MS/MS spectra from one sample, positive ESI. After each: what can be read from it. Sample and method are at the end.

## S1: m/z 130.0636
m=95.047 i=10
m=101.036 i=2 C8H5+ (loss of CH3N)
m=102.032 i=2
m=102.044 i=11
m=103.052 i=50 C8H7+ (loss of HCN)
m=104.049 i=5 C7H6N+ (loss of C2H2)
m=105.043 i=16
m=106.047 i=2
m=106.065 i=1
m=115.038 i=1
m=116.048 i=1
m=118.064 i=1
m=128.049 i=5
m=128.073 i=1
m=130.064 i=100 C9H8N+ (precursor)
Composition C9H8N+; not identified further. Estimated probability 0.98. Retention time: 532 s.

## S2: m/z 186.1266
m=97.968 i=4
m=103.052 i=12 C8H7+ (loss of C5H9N)
m=105.068 i=3
m=106.063 i=10 C7H8N+ (loss of C6H8)
m=115.052 i=12 C9H7+ (loss of C4H9N)
m=116.970 i=3
m=117.057 i=3
m=118.064 i=3
m=128.047 i=5 C9H6N+ (loss of C4H10)
m=128.061 i=4
m=129.068 i=5 C10H9+ (loss of C3H7N)
m=130.064 i=100 C9H8N+ (loss of C4H8)
m=131.069 i=9
m=143.072 i=11
m=144.079 i=24 C10H10N+ (loss of C3H6)
m=145.085 i=4
m=156.079 i=14 C11H10N+ (loss of C2H6)
m=157.088 i=9
m=170.060 i=4
m=170.096 i=17 C12H12N+ (loss of CH4)
m=171.102 i=8
m=186.127 i=10 C13H16N+ (precursor)
C13H16N+; most likely C13H15N as [M+H]+. No structure assigned. Estimated probability 0.82. Retention time: 490 s.

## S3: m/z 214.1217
m=103.052 i=6 C8H7+
m=104.048 i=27 C7H6N+
m=105.056 i=4
m=106.063 i=5 C7H8N+
m=112.027 i=5
m=114.089 i=5 C6H12NO+
m=115.053 i=9 C9H7+ (loss of C5H9NO)
m=116.056 i=6
m=128.047 i=6 C9H6N+ (loss of C5H10O)
m=130.064 i=68 C9H8N+ (loss of C5H8O)
m=131.067 i=7
m=132.043 i=100 C8H6NO+ (loss of C6H10)
m=133.046 i=9
m=143.069 i=6
m=144.077 i=14
m=146.057 i=12 C9H8NO+ (loss of C5H8)
m=154.068 i=5
m=158.061 i=5
m=170.058 i=6 C11H8NO+ (loss of C3H8)
m=186.129 i=7
m=193.085 i=5
m=211.146 i=5
Composition C14H16NO+; not identified further. Estimated probability 0.99. Retention time: 533 s.

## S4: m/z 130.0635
m=95.047 i=8
m=96.052 i=1
m=101.037 i=1
m=102.045 i=8
m=103.052 i=51 C8H7+ (loss of HCN)
m=104.056 i=5
m=105.043 i=16
m=106.046 i=2
m=128.048 i=8
m=130.064 i=100 C9H8N+ (precursor)
Composition C9H8N+; not identified further. Estimated probability 0.98. Retention time: 415 s.

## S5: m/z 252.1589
m=95.049 i=4 C6H7O+
m=97.063 i=2
m=103.054 i=4 C8H7+
m=105.068 i=100 C8H9+
m=106.071 i=16
m=111.080 i=2
m=112.076 i=2
m=117.057 i=3
m=118.066 i=5
m=122.095 i=12 C8H12N+
m=123.088 i=2
m=130.064 i=5 C9H8N+
m=139.087 i=2
m=146.059 i=5
m=148.076 i=17 C9H10NO+
m=151.083 i=2
m=164.047 i=2
m=170.084 i=2
m=204.138 i=3
m=216.135 i=5 C14H18NO+ (loss of 2 H2O)
m=234.147 i=5 C14H20NO2+ (loss of H2O)
m=234.228 i=2
C14H22NO3+; most likely C14H21NO3 as [M+H]+. No structure assigned. Estimated probability 0.87. Retention time: 349 s.

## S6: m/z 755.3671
m=111.042 i=10 C6H7O2+
m=155.069 i=69 C8H11O3+
m=156.074 i=4
m=173.081 i=24 C8H13O4+
m=199.097 i=4
m=215.136 i=5
m=217.107 i=75 C10H17O5+
m=218.111 i=11
m=229.156 i=5 C16H21O+
m=230.117 i=3
m=244.129 i=4
m=261.134 i=39
m=262.137 i=4
m=323.169 i=6 C14H27O8+
m=389.180 i=16 C18H29O9+
m=433.206 i=100 C20H33O10+
m=434.206 i=16
m=435.211 i=6
m=477.234 i=24
m=649.307 i=34 C30H49O15+
m=650.307 i=10
m=693.338 i=5
Composition C34H59O18+; not identified further. Estimated probability 0.95. Retention time: 423 s.

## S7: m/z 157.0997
m=98.019 i=3
m=100.942 i=2
m=102.044 i=5
m=103.052 i=8 C8H7+ (loss of C4H6)
m=114.971 i=2
m=115.053 i=75 C9H7+ (loss of C3H6)
m=116.059 i=7
m=117.068 i=7 C9H9+ (loss of C3H4)
m=117.934 i=3
m=124.989 i=3
m=127.052 i=5 C10H7+ (loss of C2H6)
m=128.061 i=70
m=129.067 i=28
m=131.086 i=2
m=135.945 i=2
m=141.068 i=100 C11H9+ (loss of CH4)
m=142.076 i=83
m=143.080 i=10
m=144.079 i=3
m=155.061 i=13
m=155.084 i=3
m=157.099 i=5 C12H13+ (precursor)
Composition C12H13+; not identified further. Estimated probability 1.00. Retention time: 510 s.

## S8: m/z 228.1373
m=95.084 i=54 C7H11+
m=96.088 i=5
m=103.053 i=13 C8H7+
m=104.048 i=35 C7H6N+
m=109.100 i=4
m=115.053 i=9 C9H7+
m=117.055 i=8
m=117.067 i=3
m=128.048 i=6 C9H6N+
m=129.070 i=3
m=130.064 i=62 C9H8N+ (loss of C6H10O)
m=131.067 i=5
m=132.043 i=100 C8H6NO+ (loss of C7H12)
m=133.047 i=9
m=143.071 i=11
m=144.080 i=18 C10H10N+ (loss of C5H8O)
m=146.060 i=6 C9H8NO+ (loss of C6H10)
m=154.064 i=6 C11H8N+ (loss of C4H10O)
m=155.059 i=5
m=158.060 i=13 C10H8NO+ (loss of C5H10)
m=170.058 i=4
m=228.137 i=3 C15H18NO+ (precursor)
Composition C15H18NO+; not identified further. Estimated probability 0.99. Retention time: 522 s.

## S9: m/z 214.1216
m=103.052 i=3
m=104.048 i=23 C7H6N+
m=105.049 i=1
m=115.053 i=3
m=117.056 i=1
m=128.048 i=3
m=130.064 i=26 C9H8N+ (loss of C5H8O)
m=131.067 i=2
m=132.043 i=100 C8H6NO+ (loss of C6H10)
m=133.047 i=9
m=143.072 i=3
m=144.080 i=6 C10H10N+ (loss of C4H6O)
m=146.059 i=5 C9H8NO+ (loss of C5H8)
m=154.064 i=1
m=156.080 i=1
m=158.060 i=11 C10H8NO+ (loss of C4H8)
m=170.060 i=1
m=172.075 i=2
m=180.081 i=2
m=181.088 i=3
m=186.127 i=5 C13H16N+ (loss of CO)
m=214.122 i=1 C14H16NO+ (precursor)
Composition C14H16NO+; not identified further. Estimated probability 0.99. Retention time: 492 s.

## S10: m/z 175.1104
m=103.052 i=16 C8H7+ (loss of C4H8O)
m=105.032 i=15 C7H5O+ (loss of C5H10)
m=105.069 i=31 C8H9+ (loss of C4H6O)
m=107.048 i=8 C7H7O+ (loss of C5H8)
m=115.052 i=51 C9H7+ (loss of C3H8O)
m=116.059 i=9
m=117.067 i=13 C9H9+ (loss of C3H6O)
m=119.048 i=11 C8H7O+ (loss of C4H8)
m=128.061 i=48
m=129.069 i=59 C10H9+ (loss of C2H6O)
m=130.073 i=7
m=131.085 i=51 C10H11+ (loss of C2H4O)
m=133.063 i=31 C9H9O+ (loss of C3H6)
m=134.068 i=5
m=141.068 i=82 C11H9+ (loss of CH6O)
m=142.076 i=100
m=143.081 i=8
m=145.099 i=5 C11H13+ (loss of CH2O)
m=146.070 i=6
m=157.100 i=16 C12H13+ (loss of H2O)
m=158.103 i=5
m=175.113 i=5
Composition C12H15O+; not identified further. Estimated probability 1.00. Retention time: 511 s.

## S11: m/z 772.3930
m=111.043 i=6 C6H7O2+
m=155.069 i=49 C8H11O3+
m=156.073 i=7
m=173.081 i=23 C8H13O4+
m=217.107 i=61 C10H17O5+
m=218.111 i=9
m=261.133 i=36 C12H21O6+
m=262.138 i=6
m=323.170 i=10
m=345.154 i=2
m=389.180 i=10
m=390.182 i=3
m=433.207 i=100 C20H33O10+
m=434.211 i=21
m=435.213 i=5
m=477.234 i=19 C22H37O11+
m=539.267 i=3
m=605.282 i=3
m=649.306 i=46
m=650.308 i=13
m=693.331 i=5 C32H53O16+ (loss of C2H9NO2)
m=772.396 i=4 C34H62NO18+ (precursor)
Composition C34H62NO18+; not identified further. Estimated probability 0.95. Retention time: 422 s.

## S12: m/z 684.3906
m=110.070 i=3
m=133.059 i=3
m=147.076 i=4 C5H11N2O3+
m=185.165 i=3
m=213.086 i=3
m=215.139 i=11
m=230.113 i=100
m=231.116 i=10
m=243.134 i=52
m=244.130 i=22
m=245.132 i=3
m=328.225 i=3
m=329.181 i=6
m=356.217 i=29
m=357.220 i=7
m=400.161 i=4
m=427.292 i=6
m=455.285 i=17
m=456.288 i=4
m=488.251 i=3
m=557.255 i=4 C23H37N6O10+
m=684.393 i=8 C31H54N7O10+ (precursor)
C31H54N7O10+; most likely C31H53N7O10 as [M+H]+. No structure assigned. Likely class: Carboxylic acids and derivatives. Estimated probability 0.93. Retention time: 283 s.

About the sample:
Organism: Xenorhabdus
Acquired on: impact
Preparation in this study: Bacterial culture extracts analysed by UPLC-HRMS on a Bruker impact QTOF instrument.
Data set: Xenorhabdus Photorhabdus GoetheUni
Accession: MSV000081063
